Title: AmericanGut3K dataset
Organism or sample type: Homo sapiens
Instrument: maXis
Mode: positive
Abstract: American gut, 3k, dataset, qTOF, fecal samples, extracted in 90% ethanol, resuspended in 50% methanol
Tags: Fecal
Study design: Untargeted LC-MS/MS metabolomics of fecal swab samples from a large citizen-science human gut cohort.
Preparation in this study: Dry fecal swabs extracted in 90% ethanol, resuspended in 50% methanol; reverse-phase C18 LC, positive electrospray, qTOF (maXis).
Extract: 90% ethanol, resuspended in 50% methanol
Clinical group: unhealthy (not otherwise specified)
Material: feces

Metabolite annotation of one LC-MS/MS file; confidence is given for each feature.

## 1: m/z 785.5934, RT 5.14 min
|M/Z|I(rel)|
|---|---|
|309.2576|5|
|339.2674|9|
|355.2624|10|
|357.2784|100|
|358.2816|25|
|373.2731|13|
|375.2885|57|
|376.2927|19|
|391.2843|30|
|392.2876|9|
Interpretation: Ion formula C48H81O8+; adduct and structure open. Class: Steroids and steroid derivatives. (p = 1.00).
Peak formulas, by exact mass: 309.2576 = C23H33+; 339.2674 = C24H35O+; 355.2624 = C24H35O2+; 357.2784 = C24H37O2+; 373.2731 = C24H37O3+; 375.2885 = C24H39O3+; 391.2843 = C24H39O4+

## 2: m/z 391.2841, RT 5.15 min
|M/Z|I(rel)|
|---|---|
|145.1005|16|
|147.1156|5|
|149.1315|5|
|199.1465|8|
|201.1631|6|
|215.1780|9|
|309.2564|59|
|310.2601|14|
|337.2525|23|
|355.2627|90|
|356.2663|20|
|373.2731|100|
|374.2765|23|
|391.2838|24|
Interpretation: [M+H]+, C24H38O4, CC(CCC(=O)O)C1CCC2C3CCC4CC(O)CCC4(C)C3CC(=O)C12C, 12-Ketolithocholic acid [level 2] May be an in-source fragment of 1.
Peak formulas, by exact mass: 145.1005 = C11H13+; 149.1315 = C11H17+; 199.1465 = C15H19+; 201.1631 = C15H21+; 215.1780 = C16H23+; 309.2564 = C23H33+; 337.2525 = C24H33O+; 355.2627 = C24H35O2+; 373.2731 = C24H37O3+; 391.2838 = precursor

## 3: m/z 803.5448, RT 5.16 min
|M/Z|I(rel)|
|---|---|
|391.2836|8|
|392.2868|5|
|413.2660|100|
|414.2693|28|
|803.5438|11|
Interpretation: Ion formula C48H76NaO8+; adduct and structure open. (p = 1.00).
Peak formulas, by exact mass: 391.2836 = C24H39O4+; 803.5438 = precursor

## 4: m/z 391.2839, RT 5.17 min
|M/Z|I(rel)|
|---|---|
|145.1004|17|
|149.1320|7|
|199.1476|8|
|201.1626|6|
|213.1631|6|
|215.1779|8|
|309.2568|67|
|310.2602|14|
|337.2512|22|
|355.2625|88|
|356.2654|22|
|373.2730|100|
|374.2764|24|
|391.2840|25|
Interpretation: [M+H]+ of 12-Ketolithocholic acid (C24H38O4); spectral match. CC(CCC(=O)O)C1CCC2C3CCC4CC(O)CCC4(C)C3CC(=O)C12C Co-elutes with 1, which gives this ion as a fragment: possibly formed in the source.
Peak formulas, by exact mass: 145.1004 = C11H13+; 149.1320 = C11H17+; 199.1476 = C15H19+; 201.1626 = C15H21+; 213.1631 = C16H21+; 215.1779 = C16H23+; 309.2568 = C23H33+; 337.2512 = C24H33O+; 355.2625 = C24H35O2+; 373.2730 = C24H37O3+; 391.2840 = precursor

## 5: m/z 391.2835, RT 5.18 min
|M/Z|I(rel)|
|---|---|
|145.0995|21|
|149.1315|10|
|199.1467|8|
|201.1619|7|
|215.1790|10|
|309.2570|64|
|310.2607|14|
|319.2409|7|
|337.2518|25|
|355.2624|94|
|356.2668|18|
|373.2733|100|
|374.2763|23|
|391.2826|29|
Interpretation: Neutral formula C24H38O4 ([M+H]+); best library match 12-Ketolithocholic acid, SMILES CC(CCC(=O)O)C1CCC2C3CCC4CC(O)CCC4(C)C3CC(=O)C12C. Co-elutes with 1, which gives this ion as a fragment: possibly formed in the source.
Peak formulas, by exact mass: 145.0995 = C11H13+; 149.1315 = C11H17+; 199.1467 = C15H19+; 201.1619 = C15H21+; 215.1790 = C16H23+; 309.2570 = C23H33+; 319.2409 = C24H31+; 337.2518 = C24H33O+; 355.2624 = C24H35O2+; 373.2733 = C24H37O3+; 391.2826 = precursor

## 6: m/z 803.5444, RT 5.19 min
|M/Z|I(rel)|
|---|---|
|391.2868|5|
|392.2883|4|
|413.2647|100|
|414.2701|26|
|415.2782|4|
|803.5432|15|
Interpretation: Ion formula C48H76NaO8+; adduct and structure open. (p = 1.00).
Peak formulas, by exact mass: 415.2782 = C24H40NaO4+; 803.5432 = precursor

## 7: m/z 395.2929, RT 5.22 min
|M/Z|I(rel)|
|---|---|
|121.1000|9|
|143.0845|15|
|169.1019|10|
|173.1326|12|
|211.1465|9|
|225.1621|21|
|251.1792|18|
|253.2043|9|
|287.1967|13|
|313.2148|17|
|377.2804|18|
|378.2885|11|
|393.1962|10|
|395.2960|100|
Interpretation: No annotation.

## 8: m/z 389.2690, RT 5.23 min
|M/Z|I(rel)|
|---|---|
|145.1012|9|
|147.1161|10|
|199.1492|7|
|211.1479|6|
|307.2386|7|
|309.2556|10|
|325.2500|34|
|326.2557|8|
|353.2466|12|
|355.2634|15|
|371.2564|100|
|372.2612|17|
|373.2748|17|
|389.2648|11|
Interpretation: Ion formula C24H37O4+; adduct and structure open. (p = 1.00).
Peak formulas, by exact mass: 145.1012 = C11H13+; 147.1161 = C11H15+; 211.1479 = C16H19+; 307.2386 = C23H31+; 309.2556 = C23H33+; 325.2500 = C23H33O+; 353.2466 = C24H33O2+; 371.2564 = C24H35O3+; 389.2648 = precursor

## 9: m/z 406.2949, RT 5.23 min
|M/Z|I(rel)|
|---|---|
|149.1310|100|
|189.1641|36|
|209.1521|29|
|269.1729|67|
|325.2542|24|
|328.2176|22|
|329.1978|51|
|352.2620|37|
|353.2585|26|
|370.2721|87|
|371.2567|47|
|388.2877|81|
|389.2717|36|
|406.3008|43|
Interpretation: Ion formula C24H40NO4+; adduct and structure open. (p = 0.97).
Chance of each structure for C24H39NO4 [M+H]+: 0.22 CC(CCC(=O)O)C1CCC2C3CCC4CC(O)CCC4(C)C3CC(=O)NC12C; 0.20 CC(CCC(=O)O)C1CCC2C3C(=NO)CC4CC(O)CCC4(C)C3CCC12C; 0.58 none of these
Peak formulas, by exact mass: 149.1310 = C11H17+; 189.1641 = C14H21+; 209.1521 = C13H21O2+; 269.1729 = C15H25O4+; 352.2620 = C24H34NO+; 370.2721 = C24H36NO2+; 371.2567 = C24H35O3+

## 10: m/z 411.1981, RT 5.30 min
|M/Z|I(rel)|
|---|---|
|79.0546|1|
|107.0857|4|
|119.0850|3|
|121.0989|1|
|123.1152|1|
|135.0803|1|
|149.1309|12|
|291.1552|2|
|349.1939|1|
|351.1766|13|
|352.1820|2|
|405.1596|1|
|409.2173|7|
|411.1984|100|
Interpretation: C19H32NaO8+; most likely C19H32O8 as [M+Na]+. No structure assigned. (p = 0.96).
Peak formulas, by exact mass: 79.0546 = C6H7+; 107.0857 = C8H11+; 119.0850 = C9H11+; 123.1152 = C9H15+; 135.0803 = C9H11O+; 149.1309 = C11H17+; 349.1939 = C18H30NaO5+; 351.1766 = C17H28NaO6+; 411.1984 = precursor

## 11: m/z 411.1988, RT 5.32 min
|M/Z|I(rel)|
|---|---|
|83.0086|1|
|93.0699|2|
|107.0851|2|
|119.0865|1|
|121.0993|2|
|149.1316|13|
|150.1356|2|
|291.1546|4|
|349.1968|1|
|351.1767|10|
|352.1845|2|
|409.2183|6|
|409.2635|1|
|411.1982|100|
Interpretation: C19H32NaO8+; most likely C19H32O8 as [M+Na]+. No structure assigned. (p = 0.97).
Peak formulas, by exact mass: 83.0086 = C2H4NaO2+; 93.0699 = C7H9+; 107.0851 = C8H11+; 149.1316 = C11H17+; 291.1546 = C15H24NaO4+; 349.1968 = C18H30NaO5+; 351.1767 = C17H28NaO6+; 411.1982 = precursor

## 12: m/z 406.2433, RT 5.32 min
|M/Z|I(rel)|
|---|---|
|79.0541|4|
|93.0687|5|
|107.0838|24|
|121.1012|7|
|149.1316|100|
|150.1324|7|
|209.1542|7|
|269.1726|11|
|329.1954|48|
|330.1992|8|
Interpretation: C19H36NO8+; most likely C19H32O8 as [M+NH4]+. No structure assigned. (p = 0.96).
Peak formulas, by exact mass: 79.0541 = C6H7+; 93.0687 = C7H9+; 107.0838 = C8H11+; 121.1012 = C9H13+; 149.1316 = C11H17+; 269.1726 = C15H25O4+; 329.1954 = C17H29O6+

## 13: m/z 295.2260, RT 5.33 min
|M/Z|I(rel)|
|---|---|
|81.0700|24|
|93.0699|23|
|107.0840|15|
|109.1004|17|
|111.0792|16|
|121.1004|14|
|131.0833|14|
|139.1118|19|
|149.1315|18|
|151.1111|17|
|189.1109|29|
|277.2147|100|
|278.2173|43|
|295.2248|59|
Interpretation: Ion formula C18H31O3+; adduct and structure open. (p = 1.00).
Peak formulas, by exact mass: 81.0700 = C6H9+; 93.0699 = C7H9+; 107.0840 = C8H11+; 109.1004 = C8H13+; 111.0792 = C7H11O+; 121.1004 = C9H13+; 139.1118 = C9H15O+; 149.1315 = C11H17+; 151.1111 = C10H15O+; 277.2147 = C18H29O2+; 295.2248 = precursor

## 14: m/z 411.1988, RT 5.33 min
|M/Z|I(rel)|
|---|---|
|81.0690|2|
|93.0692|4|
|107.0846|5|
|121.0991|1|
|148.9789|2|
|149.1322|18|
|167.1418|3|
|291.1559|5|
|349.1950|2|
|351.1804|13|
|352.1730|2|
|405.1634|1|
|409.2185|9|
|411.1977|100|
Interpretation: C19H32NaO8+; most likely C19H32O8 as [M+Na]+. No structure assigned. Class: Carboxylic acids and derivatives. (p = 0.95).
Peak formulas, by exact mass: 81.0690 = C6H9+; 93.0692 = C7H9+; 107.0846 = C8H11+; 149.1322 = C11H17+; 167.1418 = C11H19O+; 349.1950 = C18H30NaO5+; 351.1804 = C19H27O6+; 411.1977 = precursor

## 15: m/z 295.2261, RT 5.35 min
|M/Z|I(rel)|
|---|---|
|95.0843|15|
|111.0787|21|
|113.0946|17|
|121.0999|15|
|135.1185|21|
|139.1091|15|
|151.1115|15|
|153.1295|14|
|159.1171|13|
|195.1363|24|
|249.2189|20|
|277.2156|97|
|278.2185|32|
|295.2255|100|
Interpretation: Ion formula C18H31O3+; adduct and structure open. (p = 1.00).
Peak formulas, by exact mass: 95.0843 = C7H11+; 111.0787 = C7H11O+; 113.0946 = C7H13O+; 121.0999 = C9H13+; 151.1115 = C10H15O+; 159.1171 = C12H15+; 195.1363 = C12H19O2+; 249.2189 = C17H29O+; 277.2156 = C18H29O2+; 295.2255 = precursor

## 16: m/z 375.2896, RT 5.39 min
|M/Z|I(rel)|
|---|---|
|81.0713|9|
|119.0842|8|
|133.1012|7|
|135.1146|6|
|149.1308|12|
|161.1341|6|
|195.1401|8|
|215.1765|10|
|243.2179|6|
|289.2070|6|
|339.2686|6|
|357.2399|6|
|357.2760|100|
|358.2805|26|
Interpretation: Ion formula C24H39O3+; adduct and structure open. (p = 0.99).
Peak formulas, by exact mass: 119.0842 = C9H11+; 133.1012 = C10H13+; 149.1308 = C11H17+; 215.1765 = C16H23+; 339.2686 = C24H35O+; 357.2760 = C24H37O2+

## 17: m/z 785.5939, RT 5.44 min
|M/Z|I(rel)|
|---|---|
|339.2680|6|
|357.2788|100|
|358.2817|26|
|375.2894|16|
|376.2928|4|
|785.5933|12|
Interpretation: Ion formula C48H81O8+; adduct and structure open. (p = 1.00).
Peak formulas, by exact mass: 339.2680 = C24H35O+; 357.2788 = C24H37O2+; 375.2894 = C24H39O3+; 785.5933 = precursor

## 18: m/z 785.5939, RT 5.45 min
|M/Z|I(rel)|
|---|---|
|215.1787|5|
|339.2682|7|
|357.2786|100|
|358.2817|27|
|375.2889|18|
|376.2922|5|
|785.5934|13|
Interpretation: Ion formula C48H81O8+; adduct and structure open. (p = 1.00).
Peak formulas, by exact mass: 215.1787 = C16H23+; 339.2682 = C24H35O+; 357.2786 = C24H37O2+; 375.2889 = C24H39O3+; 785.5934 = precursor

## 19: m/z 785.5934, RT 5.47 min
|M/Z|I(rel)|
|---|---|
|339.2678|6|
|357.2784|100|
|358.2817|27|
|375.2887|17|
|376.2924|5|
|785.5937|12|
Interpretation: Ion formula C48H81O8+; adduct and structure open. (p = 1.00).
Peak formulas, by exact mass: 339.2678 = C24H35O+; 357.2784 = C24H37O2+; 375.2887 = C24H39O3+; 785.5937 = precursor

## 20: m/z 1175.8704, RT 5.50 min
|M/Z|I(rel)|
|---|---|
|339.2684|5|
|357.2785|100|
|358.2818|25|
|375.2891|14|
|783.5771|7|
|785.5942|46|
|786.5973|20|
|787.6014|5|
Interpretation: Unassigned.

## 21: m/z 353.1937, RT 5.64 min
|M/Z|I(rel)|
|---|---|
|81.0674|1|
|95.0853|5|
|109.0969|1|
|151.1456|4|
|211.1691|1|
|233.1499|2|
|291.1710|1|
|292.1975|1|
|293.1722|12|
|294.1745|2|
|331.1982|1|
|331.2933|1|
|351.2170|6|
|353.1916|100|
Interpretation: C17H30NaO6+; most likely C17H30O6 as [M+Na]+. No structure assigned. (p = 0.96).
Chance of each structure for C17H30O6 [M+Na]+: 0.11 (3,7-diacetyloxy-2,8-dimethylnonan-5-yl) acetate, CC(=O)OC(CC(OC(C)=O)C(C)C)CC(OC(C)=O)C(C)C; 0.11 2,2-bis(acetyloxymethyl)nonyl acetate, CCCCCCCC(COC(C)=O)(COC(C)=O)COC(C)=O; 0.78 none of these
Peak formulas, by exact mass: 95.0853 = C7H11+; 211.1691 = C13H23O2+; 233.1499 = C13H22NaO2+; 353.1916 = precursor

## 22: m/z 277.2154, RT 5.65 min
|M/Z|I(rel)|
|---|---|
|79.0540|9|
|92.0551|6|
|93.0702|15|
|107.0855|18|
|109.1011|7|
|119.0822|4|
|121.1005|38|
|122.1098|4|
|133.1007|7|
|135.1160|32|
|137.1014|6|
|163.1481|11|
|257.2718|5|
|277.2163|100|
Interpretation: Ion formula C18H29O2+; adduct and structure open. (p = 1.00).
Peak formulas, by exact mass: 79.0540 = C6H7+; 93.0702 = C7H9+; 107.0855 = C8H11+; 109.1011 = C8H13+; 121.1005 = C9H13+; 133.1007 = C10H13+; 135.1160 = C10H15+; 163.1481 = C12H19+; 277.2163 = precursor

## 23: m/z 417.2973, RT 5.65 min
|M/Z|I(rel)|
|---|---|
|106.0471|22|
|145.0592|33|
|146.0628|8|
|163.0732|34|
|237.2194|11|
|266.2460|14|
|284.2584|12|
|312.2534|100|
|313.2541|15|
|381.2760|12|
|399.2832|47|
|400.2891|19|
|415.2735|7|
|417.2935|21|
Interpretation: C21H41N2O6+; most likely C21H40N2O6 as [M+H]+. No structure assigned. (p = 0.95).
Chance of each structure for C21H40N2O6 [M+H]+: 0.20 CCCCCCCCCCCCCC(O)CC(=O)NCC(=O)NC(CO)C(=O)O (in silico); 0.04 CC(C)CCCCCCCCCCC(O)CC(=O)NCC(=O)NC(CO)C(=O)O (in silico); 0.76 none of these
Peak formulas, by exact mass: 145.0592 = C5H9N2O3+; 163.0732 = C10H11O2+; 237.2194 = C16H29O+; 266.2460 = C17H32NO+; 284.2584 = C17H34NO2+; 312.2534 = C18H34NO3+; 399.2832 = C21H39N2O5+; 417.2935 = precursor

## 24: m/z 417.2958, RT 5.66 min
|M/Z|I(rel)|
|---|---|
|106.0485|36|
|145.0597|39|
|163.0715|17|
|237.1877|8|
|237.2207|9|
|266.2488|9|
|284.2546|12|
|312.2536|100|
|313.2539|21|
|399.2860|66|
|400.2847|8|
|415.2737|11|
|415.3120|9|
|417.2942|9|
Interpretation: C21H41N2O6+; most likely C21H40N2O6 as [M+H]+. No structure assigned. (p = 0.95).
Chance of each structure for C21H40N2O6 [M+H]+: 0.20 CCCCCCCCCCCCCC(O)CC(=O)NCC(=O)NC(CO)C(=O)O (in silico); 0.04 CC(C)CCCCCCCCCCC(O)CC(=O)NCC(=O)NC(CO)C(=O)O (in silico); 0.76 none of these
Peak formulas, by exact mass: 106.0485 = C3H8NO3+; 145.0597 = C5H9N2O3+; 163.0715 = C5H11N2O4+; 237.2207 = C16H29O+; 284.2546 = C17H34NO2+; 312.2536 = C18H34NO3+; 399.2860 = C21H39N2O5+; 417.2942 = precursor

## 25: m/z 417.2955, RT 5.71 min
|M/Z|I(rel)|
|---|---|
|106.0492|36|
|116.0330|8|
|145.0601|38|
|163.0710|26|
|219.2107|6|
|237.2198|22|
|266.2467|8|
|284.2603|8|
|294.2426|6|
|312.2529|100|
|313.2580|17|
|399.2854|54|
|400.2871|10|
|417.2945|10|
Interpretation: C21H41N2O6+; most likely C21H40N2O6 as [M+H]+. No structure assigned. (p = 0.98).
Chance of each structure for C21H40N2O6 [M+H]+: 0.20 CCCCCCCCCCCCCC(O)CC(=O)NCC(=O)NC(CO)C(=O)O (in silico); 0.04 CC(C)CCCCCCCCCCC(O)CC(=O)NCC(=O)NC(CO)C(=O)O (in silico); 0.76 none of these
Peak formulas, by exact mass: 106.0492 = C3H8NO3+; 116.0330 = C4H6NO3+; 145.0601 = C5H9N2O3+; 163.0710 = C5H11N2O4+; 219.2107 = C16H27+; 237.2198 = C16H29O+; 266.2467 = C17H32NO+; 294.2426 = C18H32NO2+; 312.2529 = C18H34NO3+; 399.2854 = C21H39N2O5+; 417.2945 = precursor

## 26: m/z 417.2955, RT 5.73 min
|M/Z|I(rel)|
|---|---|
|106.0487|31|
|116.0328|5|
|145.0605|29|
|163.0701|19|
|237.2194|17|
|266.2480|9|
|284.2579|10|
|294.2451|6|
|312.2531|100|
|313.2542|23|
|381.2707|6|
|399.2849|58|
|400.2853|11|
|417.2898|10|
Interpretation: C21H41N2O6+; most likely C21H40N2O6 as [M+H]+. No structure assigned. (p = 0.98).
Chance of each structure for C21H40N2O6 [M+H]+: 0.20 CCCCCCCCCCCCCC(O)CC(=O)NCC(=O)NC(CO)C(=O)O (in silico); 0.04 CC(C)CCCCCCCCCCC(O)CC(=O)NCC(=O)NC(CO)C(=O)O (in silico); 0.76 none of these
Peak formulas, by exact mass: 106.0487 = C3H8NO3+; 116.0328 = C4H6NO3+; 145.0605 = C5H9N2O3+; 163.0701 = C5H11N2O4+; 237.2194 = C16H29O+; 266.2480 = C17H32NO+; 284.2579 = C17H34NO2+; 312.2531 = C18H34NO3+; 381.2707 = C21H37N2O4+; 399.2849 = C21H39N2O5+; 417.2898 = precursor

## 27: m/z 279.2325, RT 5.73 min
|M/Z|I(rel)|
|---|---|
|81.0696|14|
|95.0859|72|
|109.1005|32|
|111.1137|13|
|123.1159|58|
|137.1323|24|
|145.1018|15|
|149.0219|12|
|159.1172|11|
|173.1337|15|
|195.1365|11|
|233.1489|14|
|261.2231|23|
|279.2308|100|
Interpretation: Ion formula C18H31O2+; adduct and structure open. (p = 0.99).
Peak formulas, by exact mass: 81.0696 = C6H9+; 95.0859 = C7H11+; 109.1005 = C8H13+; 123.1159 = C9H15+; 137.1323 = C10H17+; 195.1365 = C12H19O2+; 279.2308 = precursor

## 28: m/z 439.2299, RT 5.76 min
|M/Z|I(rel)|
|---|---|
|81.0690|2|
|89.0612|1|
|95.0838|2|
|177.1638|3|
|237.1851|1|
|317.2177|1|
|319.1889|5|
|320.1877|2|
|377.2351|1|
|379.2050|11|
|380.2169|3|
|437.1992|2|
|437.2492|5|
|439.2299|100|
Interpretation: C21H36NaO8+; most likely C21H36O8 as [M+Na]+. No structure assigned. (p = 0.95).
Peak formulas, by exact mass: 81.0690 = C6H9+; 177.1638 = C13H21+; 237.1851 = C15H25O2+; 319.1889 = C19H27O4+; 379.2050 = C19H32NaO6+; 439.2299 = precursor

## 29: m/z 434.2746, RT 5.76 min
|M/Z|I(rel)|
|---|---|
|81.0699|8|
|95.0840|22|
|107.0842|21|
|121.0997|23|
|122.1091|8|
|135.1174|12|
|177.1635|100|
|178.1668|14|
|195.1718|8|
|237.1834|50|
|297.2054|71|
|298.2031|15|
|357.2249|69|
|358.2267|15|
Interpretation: C21H40NO8+; most likely C21H36O8 as [M+NH4]+. No structure assigned. (p = 0.97).
Chance of each structure for C21H36O8 [M+NH4]+: 0.07 [7-acetyloxy-4,4-bis(3-acetyloxypropyl)heptyl] acetate, CC(=O)OCCCC(CCCOC(C)=O)(CCCOC(C)=O)CCCOC(C)=O; 0.05 [(2S,3S,4R)-2,3,4-triacetyloxytridecyl] acetate, CCCCCCCCCC(OC(C)=O)C(OC(C)=O)C(COC(C)=O)OC(C)=O; 0.88 none of these
Peak formulas, by exact mass: 81.0699 = C6H9+; 95.0840 = C7H11+; 107.0842 = C8H11+; 121.0997 = C9H13+; 177.1635 = C13H21+; 195.1718 = C13H23O+; 237.1834 = C15H25O2+; 297.2054 = C17H29O4+; 357.2249 = C19H33O6+

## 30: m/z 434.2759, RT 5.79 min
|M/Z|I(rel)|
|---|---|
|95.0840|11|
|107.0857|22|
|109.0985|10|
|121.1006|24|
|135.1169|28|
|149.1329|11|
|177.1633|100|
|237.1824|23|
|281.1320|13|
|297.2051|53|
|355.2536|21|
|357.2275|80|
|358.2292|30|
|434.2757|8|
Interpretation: C21H40NO8+; most likely C21H36O8 as [M+NH4]+. No structure assigned. Class: Carboxylic acids and derivatives. (p = 0.94).
Chance of each structure for C21H36O8 [M+NH4]+: 0.07 [7-acetyloxy-4,4-bis(3-acetyloxypropyl)heptyl] acetate, CC(=O)OCCCC(CCCOC(C)=O)(CCCOC(C)=O)CCCOC(C)=O; 0.05 [(2S,3S,4R)-2,3,4-triacetyloxytridecyl] acetate, CCCCCCCCCC(OC(C)=O)C(OC(C)=O)C(COC(C)=O)OC(C)=O; 0.88 none of these
Peak formulas, by exact mass: 95.0840 = C7H11+; 107.0857 = C8H11+; 121.1006 = C9H13+; 135.1169 = C10H15+; 149.1329 = C11H17+; 177.1633 = C13H21+; 237.1824 = C15H25O2+; 297.2051 = C17H29O4+; 357.2275 = C19H33O6+; 434.2757 = precursor

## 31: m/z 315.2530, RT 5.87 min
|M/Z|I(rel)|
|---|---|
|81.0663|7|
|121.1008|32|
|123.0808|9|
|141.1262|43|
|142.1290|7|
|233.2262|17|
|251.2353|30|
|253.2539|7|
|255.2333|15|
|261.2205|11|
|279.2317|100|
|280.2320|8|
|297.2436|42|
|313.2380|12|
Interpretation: C18H35O4+; most likely C18H34O4 as [M+H]+. No structure assigned. (p = 0.97).
Peak formulas, by exact mass: 121.1008 = C9H13+; 123.0808 = C8H11O+; 141.1262 = C9H17O+; 233.2262 = C17H29+; 251.2353 = C17H31O+; 261.2205 = C18H29O+; 279.2317 = C18H31O2+

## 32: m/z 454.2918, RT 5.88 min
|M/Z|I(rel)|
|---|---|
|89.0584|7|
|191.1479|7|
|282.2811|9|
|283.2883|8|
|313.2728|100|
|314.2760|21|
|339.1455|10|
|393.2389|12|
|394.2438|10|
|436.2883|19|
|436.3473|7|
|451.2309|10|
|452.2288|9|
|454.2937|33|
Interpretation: [M+H]+ of LPE 16:0, C21H44NO7P (rule-based lipid annotation).
Peak formulas, by exact mass: 89.0584 = C4H9O2+; 313.2728 = C19H37O3+; 393.2389 = C19H38O6P+; 454.2937 = precursor

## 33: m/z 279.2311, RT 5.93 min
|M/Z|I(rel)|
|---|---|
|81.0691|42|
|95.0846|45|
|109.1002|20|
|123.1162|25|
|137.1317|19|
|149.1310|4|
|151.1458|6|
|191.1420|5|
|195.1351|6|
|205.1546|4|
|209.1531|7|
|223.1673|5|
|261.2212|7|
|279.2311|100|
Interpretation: [M+H]+ of C18H30O2. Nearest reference: FA 18:3; the fit is partial. May be an in-source fragment of 31.
Peak formulas, by exact mass: 81.0691 = C6H9+; 95.0846 = C7H11+; 109.1002 = C8H13+; 123.1162 = C9H15+; 137.1317 = C10H17+; 149.1310 = C11H17+; 191.1420 = C13H19O+; 209.1531 = C13H21O2+; 223.1673 = C14H23O2+; 261.2212 = C18H29O+; 279.2311 = precursor
